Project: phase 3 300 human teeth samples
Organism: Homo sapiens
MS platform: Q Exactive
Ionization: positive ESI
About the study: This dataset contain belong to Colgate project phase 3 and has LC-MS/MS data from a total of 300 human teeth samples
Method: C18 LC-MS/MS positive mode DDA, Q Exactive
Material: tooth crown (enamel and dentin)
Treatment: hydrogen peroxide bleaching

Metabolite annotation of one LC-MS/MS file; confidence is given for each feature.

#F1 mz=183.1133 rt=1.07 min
strong: [69.034 [C4H5O+ (loss of C5H10N2O)]; 70.066 [C4H8N+ (loss of C5H7NO2)]; 72.081 [C4H10N+ (loss of C5H5NO2)]; 113.964; 115.087 [C5H11N2O+ (loss of C4H4O)]; 124.076 [C7H10NO+ (loss of C2H5NO)]; 137.108 [C8H13N2+ (loss of CH2O2)]; 138.092 [C8H12NO+ (loss of CH3NO)]; 141.103 [C7H13N2O+ (loss of C2H2O)]; 141.959; 165.103 [C9H13N2O+ (loss of H2O)]; 166.087 [C9H12NO2+ (loss of NH3)]; 183.113 [precursor]]
medium: [84.045 [C4H6NO+ (loss of C5H9NO)]; 98.060 [C5H8NO+ (loss of C4H7NO)]; 112.076 [C6H10NO+ (loss of C3H5NO)]; 127.087 [C6H11N2O+ (loss of C3H4O)]; 137.072 [C7H9N2O+ (loss of C2H6O)]]
Call: Ion formula C9H15N2O2+; adduct and structure open.

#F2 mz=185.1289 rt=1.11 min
strong: [72.081 [C4H10N+ (loss of C5H7NO2)]; 129.103 [C6H13N2O+ (loss of C3H4O)]]
medium: [70.065 [C4H8N+ (loss of C5H9NO2)]; 84.081 [C5H10N+ (loss of C4H7NO2)]; 112.076 [C6H10NO+ (loss of C3H7NO)]; 114.055 [C5H8NO2+ (loss of C4H9N)]; 126.092 [C7H12NO+ (loss of C2H5NO)]; 140.108 [C8H14NO+ (loss of CH3NO)]; 154.087 [C8H12NO2+ (loss of CH5N)]; 167.118 [C9H15N2O+ (loss of H2O)]; 185.129 [precursor]]
weak: [86.060 [C4H8NO+ (loss of C5H9NO)]; 98.060; 140.072 [C7H10NO2+ (loss of C2H7N)]; 143.118 [C7H15N2O+ (loss of C2H2O)]; 167.081; 168.103 [C9H14NO2+ (loss of NH3)]; 168.139]
Call: Ion formula C9H17N2O2+; adduct and structure open.

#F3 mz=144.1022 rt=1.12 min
strong: [70.066 [C4H8N+ (loss of C3H6O2)]; 71.050 [C4H7O+ (loss of C3H7NO)]; 84.960; 85.065 [C5H9O+ (loss of C2H5NO)]; 86.097 [C5H12N+ (loss of C2H2O2)]; 112.076 [C6H10NO+ (loss of CH4O)]; 144.102 [precursor]]
medium: [84.081 [C5H10N+ (loss of C2H4O2)]]
weak: [102.091 [C5H12NO+ (loss of C2H2O)]; 127.076 [C7H11O2+ (loss of NH3)]]
Call: Ion formula C7H14NO2+; adduct and structure open.

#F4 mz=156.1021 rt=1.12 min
strong: [156.102 [precursor]]
medium: [70.066 [C4H8N+ (loss of C4H6O2)]; 97.065 [C6H9O+ (loss of C2H5NO)]; 98.060 [C5H8NO+ (loss of C3H6O)]; 106.992; 112.076 [C6H10NO+ (loss of C2H4O)]; 114.091 [C6H12NO+ (loss of C2H2O)]; 125.071; 138.092 [C8H12NO+ (loss of H2O)]; 139.076 [C8H11O2+ (loss of NH3)]]
weak: [55.055 [C4H7+ (loss of C4H7NO2)]; 72.081 [C4H10N+ (loss of C4H4O2)]; 95.086 [C7H11+ (loss of CH3NO2)]; 99.044 [C5H7O2+ (loss of C3H7N)]; 110.097 [C7H12N+ (loss of CH2O2)]; 111.081 [C7H11O+ (loss of CH3NO)]; 125.003; 140.107]
Call: Ion formula C8H14NO2+; adduct and structure open.

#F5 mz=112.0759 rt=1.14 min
strong: [112.076 [precursor]]
medium: [67.055 [C5H7+ (loss of CH3NO)]; 69.070 [C5H9+ (loss of HNCO)]; 70.066 [C4H8N+ (loss of C2H2O)]; 84.081 [C5H10N+ (loss of CO)]; 94.065 [C6H8N+ (loss of H2O)]; 95.049 [C6H7O+ (loss of NH3)]]
weak: [58.029 [C2H4NO+ (loss of C4H6)]; 69.034 [C4H5O+ (loss of C2H5N)]; 71.069; 72.938; 85.084; 96.044 [C5H6NO+ (loss of CH4)]; 96.053; 96.081; 97.052]
Call: Ion formula C6H10NO+; adduct and structure open.

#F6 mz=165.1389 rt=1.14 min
strong: [165.139 [precursor]]
medium: [148.112 [C10H14N+ (loss of NH3)]]
weak: [70.065 [C4H8N+ (loss of C6H9N)]; 94.065 [C6H8N+ (loss of C4H9N)]; 95.060 [C5H7N2+ (loss of C5H10)]; 96.045; 108.044; 108.081 [C7H10N+ (loss of C3H7N)]; 110.097 [C7H12N+ (loss of C3H5N)]; 120.081 [C8H10N+ (loss of C2H7N)]; 123.092 [C7H11N2+ (loss of C3H6)]; 134.096 [C9H12N+ (loss of CH5N)]; 136.100 [C8H12N2+•]; 137.109; 138.092; 147.056; 147.092; 148.076]
Call: Ion formula C10H17N2+; adduct and structure open.

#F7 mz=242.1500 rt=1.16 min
strong: [70.066 [C4H8N+ (loss of C7H12N2O3)]; 72.081 [C4H10N+ (loss of C7H10N2O3)]; 84.045 [C4H6NO+ (loss of C7H14N2O2)]; 86.097 [C5H12N+ (loss of C6H8N2O3)]; 115.087 [C5H11N2O+ (loss of C6H9NO2)]; 197.129 [C10H17N2O2+ (loss of CH3NO)]; 225.124 [C11H17N2O3+ (loss of NH3)]]
medium: [84.081 [C5H10N+ (loss of C6H10N2O3)]; 98.060 [C5H8NO+ (loss of C6H12N2O2)]; 100.076 [C5H10NO+ (loss of C6H10N2O2)]; 112.076 [C6H10NO+ (loss of C5H10N2O2)]; 116.071 [C5H10NO2+ (loss of C6H10N2O)]; 129.066 [C5H9N2O2+ (loss of C6H11NO)]; 129.103 [C6H13N2O+ (loss of C5H7NO2)]; 141.066 [C6H9N2O2+ (loss of C5H11NO)]; 142.087 [C7H12NO2+ (loss of C4H8N2O)]; 180.102 [C10H14NO2+ (loss of CH6N2O)]; 224.139 [C11H18N3O2+ (loss of H2O)]]
Call: Ion formula C11H20N3O3+; adduct and structure open.
Structure candidates for C11H19N3O3 [M+H]+, most likely first: CC(C)CC1NC(=O)C(CCC(N)=O)NC1=O: 0.13; other: 0.87

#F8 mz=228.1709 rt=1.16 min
strong: [70.066 [C4H8N+ (loss of C7H14N2O2)]; 86.097 [C5H12N+ (loss of C6H10N2O2)]; 115.087 [C5H11N2O+ (loss of C6H11NO)]]
medium: [84.081 [C5H10N+ (loss of C6H12N2O2)]; 86.060 [C4H8NO+ (loss of C7H14N2O)]; 112.076 [C6H10NO+ (loss of C5H12N2O)]; 116.071 [C5H10NO2+ (loss of C6H12N2)]; 126.092 [C7H12NO+ (loss of C4H10N2O)]; 127.087 [C6H11N2O+ (loss of C5H11NO)]; 129.103 [C6H13N2O+ (loss of C5H9NO)]; 183.114 [C9H15N2O2+ (loss of C2H7N)]; 183.150 [C10H19N2O+ (loss of CH3NO)]; 228.170 [precursor]]
weak: [100.076 [C5H10NO+ (loss of C6H12N2O)]; 149.060; 166.087; 171.149 [C9H19N2O+ (loss of C2H3NO)]; 209.128]
Call: Ion formula C11H22N3O2+; adduct and structure open.

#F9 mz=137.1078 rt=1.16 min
strong: [137.108 [precursor]]
medium: [95.060 [C5H7N2+ (loss of C3H6)]]
weak: [68.050 [C4H6N+ (loss of C4H7N)]; 79.054 [C6H7+ (loss of C2H6N2)]; 80.050 [C5H6N+ (loss of C3H7N)]; 81.045 [C4H5N2+ (loss of C4H8)]; 82.065 [C5H8N+ (loss of C3H5N)]; 94.029; 94.065 [C6H8N+ (loss of C2H5N)]; 96.081 [C6H10N+ (loss of C2H3N)]; 108.045; 108.081 [C7H10N+ (loss of CH3N)]; 109.076 [C6H9N2+ (loss of C2H4)]; 118.065; 120.081 [C8H10N+ (loss of NH3)]]
Call: Ion formula C8H13N2+; adduct and structure open. Possibly formed in the source.

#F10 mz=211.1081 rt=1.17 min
strong: [70.066 [C4H8N+ (loss of C6H7NO3)]; 72.081 [C4H10N+ (loss of C6H5NO3)]; 105.034 [C7H5O+ (loss of C3H10N2O2)]; 112.040 [C5H6NO2+ (loss of C5H9NO)]; 149.060 [C9H9O2+ (loss of CH6N2O)]; 165.103 [C9H13N2O+ (loss of CH2O2)]; 193.098 [C10H13N2O2+ (loss of H2O)]; 193.134; 211.110 [precursor]]
medium: [84.081 [C5H10N+ (loss of C5H5NO3)]; 86.096 [C5H12N+ (loss of C5H3NO3)]; 87.044 [C4H7O2+ (loss of C6H8N2O)]; 127.087 [C6H11N2O+ (loss of C4H4O2)]; 140.034 [C6H6NO3+ (loss of C4H9N)]; 141.102 [C7H13N2O+ (loss of C3H2O2)]; 151.123; 166.086 [C9H12NO2+ (loss of CH3NO)]; 194.118]
Call: Ion formula C10H15N2O3+; adduct and structure open.

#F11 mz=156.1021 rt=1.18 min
strong: [124.076 [C7H10NO+ (loss of CH4O)]; 138.092 [C8H12NO+ (loss of H2O)]; 156.102 [precursor]]
medium: [72.081 [C4H10N+ (loss of C4H4O2)]; 86.060 [C4H8NO+ (loss of C4H6O)]; 114.091 [C6H12NO+ (loss of C2H2O)]]
weak: [70.066 [C4H8N+ (loss of C4H6O2)]; 95.086 [C7H11+ (loss of CH3NO2)]; 96.081 [C6H10N+ (loss of C2H4O2)]; 97.065 [C6H9O+ (loss of C2H5NO)]; 98.060 [C5H8NO+ (loss of C3H6O)]; 99.044 [C5H7O2+ (loss of C3H7N)]; 110.097 [C7H12N+ (loss of CH2O2)]; 112.076 [C6H10NO+ (loss of C2H4O)]; 113.108; 114.055 [C5H8NO2+ (loss of C3H6)]; 125.071; 139.076 [C8H11O2+ (loss of NH3)]]
Call: Ion formula C8H14NO2+; adduct and structure open.

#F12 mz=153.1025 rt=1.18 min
strong: [110.096 [C7H12N+ (loss of HNCO)]; 153.102 [precursor]]
medium: [68.050 [C4H6N+ (loss of C4H7NO)]; 69.034 [C4H5O+ (loss of C4H8N2)]; 70.065 [C4H8N+ (loss of C4H5NO)]; 85.076 [C4H9N2+ (loss of C4H4O)]; 93.070 [C7H9+ (loss of CH4N2O)]; 94.065 [C6H8N+ (loss of C2H5NO)]; 111.092 [C6H11N2+ (loss of C2H2O)]; 112.076 [C6H10NO+ (loss of C2H3N)]; 126.091 [C7H12NO+ (loss of HCN)]; 136.076 [C8H10NO+ (loss of NH3)]]
weak: [84.081 [C5H10N+ (loss of C3H3NO)]; 97.076 [C5H9N2+ (loss of C3H4O)]; 108.081 [C7H10N+ (loss of CH3NO)]; 111.056 [C5H7N2O+ (loss of C3H6)]; 111.081 [C7H11O+ (loss of CH2N2)]; 125.108 [C7H13N2+ (loss of CO)]]
Call: Ion formula C8H13N2O+; adduct and structure open.

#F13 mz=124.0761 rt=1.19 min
strong: [124.076 [precursor]]
medium: [79.055 [C6H7+ (loss of CH3NO)]; 82.065 [C5H8N+ (loss of C2H2O)]; 108.044 [C6H6NO+ (loss of CH4)]]
weak: [76.904; 81.070 [C6H9+ (loss of HNCO)]; 85.933; 96.081 [C6H10N+ (loss of CO)]; 104.928]
Call: Ion formula C7H10NO+; adduct and structure open.

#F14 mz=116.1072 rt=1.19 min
strong: [74.060 [C3H8NO+ (loss of C3H6)]; 116.107 [precursor]]
medium: [57.070 [C4H9+ (loss of C2H5NO)]; 58.029 [C2H4NO+ (loss of C4H10)]]
weak: [56.050 [C3H6N+ (loss of C3H8O)]; 57.034 [C3H5O+ (loss of C3H9N)]; 60.081 [C3H10N+ (loss of C3H4O)]; 70.066 [C4H8N+ (loss of C2H6O)]; 72.902; 84.053; 85.065 [C5H9O+ (loss of CH5N)]; 98.097 [C6H12N+ (loss of H2O)]]
Call: Ion formula C6H14NO+; adduct and structure open.

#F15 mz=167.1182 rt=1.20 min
strong: [70.065 [C4H8N+ (loss of C5H7NO)]; 81.070 [C6H9+ (loss of C3H6N2O)]; 109.065 [C7H9O+ (loss of C2H6N2)]; 111.044; 113.071 [C5H9N2O+ (loss of C4H6)]; 123.081 [C8H11O+ (loss of CH4N2)]; 124.076 [C7H10NO+ (loss of C2H5N)]; 138.055; 152.071]
medium: [84.045 [C4H6NO+ (loss of C5H9N)]; 85.065 [C5H9O+ (loss of C4H6N2)]; 110.060 [C6H8NO+ (loss of C3H7N)]; 127.076; 127.086; 150.092 [C9H12NO+ (loss of NH3)]; 151.076; 151.087 [C8H11N2O+ (loss of CH4)]; 152.107]
Call: Ion formula C9H15N2O+; adduct and structure open.

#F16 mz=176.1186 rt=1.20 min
strong: [176.119 [precursor]]
medium: [95.061 [C5H7N2+ (loss of C5H7N)]; 109.076 [C6H9N2+ (loss of C4H5N)]]
weak: [53.055; 70.066 [C4H8N+ (loss of C6H6N2)]; 119.039; 125.869; 128.951; 131.061 [C8H7N2+ (loss of C2H7N)]; 148.087 [C8H10N3+ (loss of C2H4)]; 149.072; 158.097; 159.055; 159.091 [C10H11N2+ (loss of NH3)]; 165.055]
Call: Ion formula C10H14N3+; adduct and structure open.

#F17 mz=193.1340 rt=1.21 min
strong: [165.102 [C9H13N2O+ (loss of C2H4)]; 176.107 [C11H14NO+ (loss of NH3)]; 193.134 [precursor]]
medium: [70.065 [C4H8N+ (loss of C7H9NO)]; 87.044; 123.091 [C7H11N2+ (loss of C4H6O)]; 160.076; 175.087; 175.123 [C11H15N2+ (loss of H2O)]]
weak: [105.070 [C8H9+ (loss of C3H8N2O)]; 134.096; 135.091 [C8H11N2+ (loss of C3H6O)]; 148.076 [C9H10NO+ (loss of C2H7N)]; 148.112 [C10H14N+ (loss of CH3NO)]; 149.107 [C9H13N2+ (loss of C2H4O)]; 151.087 [C8H11N2O+ (loss of C3H6)]; 164.107 [C10H14NO+ (loss of CH3N)]; 174.091]
Call: Ion formula C11H17N2O+; adduct and structure open.

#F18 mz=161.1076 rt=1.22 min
strong: [161.108 [precursor]]
medium: [105.070 [C8H9+ (loss of C2H4N2)]]
weak: [58.965; 93.042; 101.950; 137.885]
Call: C10H13N2+; most likely C10H12N2 as [M+H]+. No structure assigned.

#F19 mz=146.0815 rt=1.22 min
strong: [70.066 [C4H8N+ (loss of C2H4O3)]; 85.065 [C5H9O+ (loss of CH3NO2)]; 102.092 [C5H12NO+ (loss of CO2)]; 114.055 [C5H8NO2+ (loss of CH4O)]]
medium: [100.112; 146.081 [precursor]]
weak: [53.039 [C4H5+ (loss of C2H7NO3)]; 55.055; 87.068; 96.045 [C5H6NO+ (loss of CH6O2)]; 128.071 [C6H10NO2+ (loss of H2O)]]
Call: Ion formula C6H12NO3+; adduct and structure open.

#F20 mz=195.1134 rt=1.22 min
strong: [70.066 [C4H8N+ (loss of C6H7NO2)]; 94.065 [C6H8N+ (loss of C4H7NO2)]; 136.076 [C8H10NO+ (loss of C2H5NO)]; 150.092 [C9H12NO+ (loss of CH3NO)]; 151.087 [C8H11N2O+ (loss of C2H4O)]; 177.103 [C10H13N2O+ (loss of H2O)]; 195.113 [precursor]]
medium: [84.081 [C5H10N+ (loss of C5H5NO2)]; 98.061 [C5H8NO+ (loss of C5H7NO)]; 108.081 [C7H10N+ (loss of C3H5NO2)]; 149.108 [C9H13N2+ (loss of CH2O2)]; 153.103 [C8H13N2O+ (loss of C2H2O)]; 167.118 [C9H15N2O+ (loss of CO)]; 176.106; 177.139; 178.087 [C10H12NO2+ (loss of NH3)]; 178.122; 179.082 [C9H11N2O2+ (loss of CH4)]]
Call: Ion formula C10H15N2O2+; adduct and structure open.
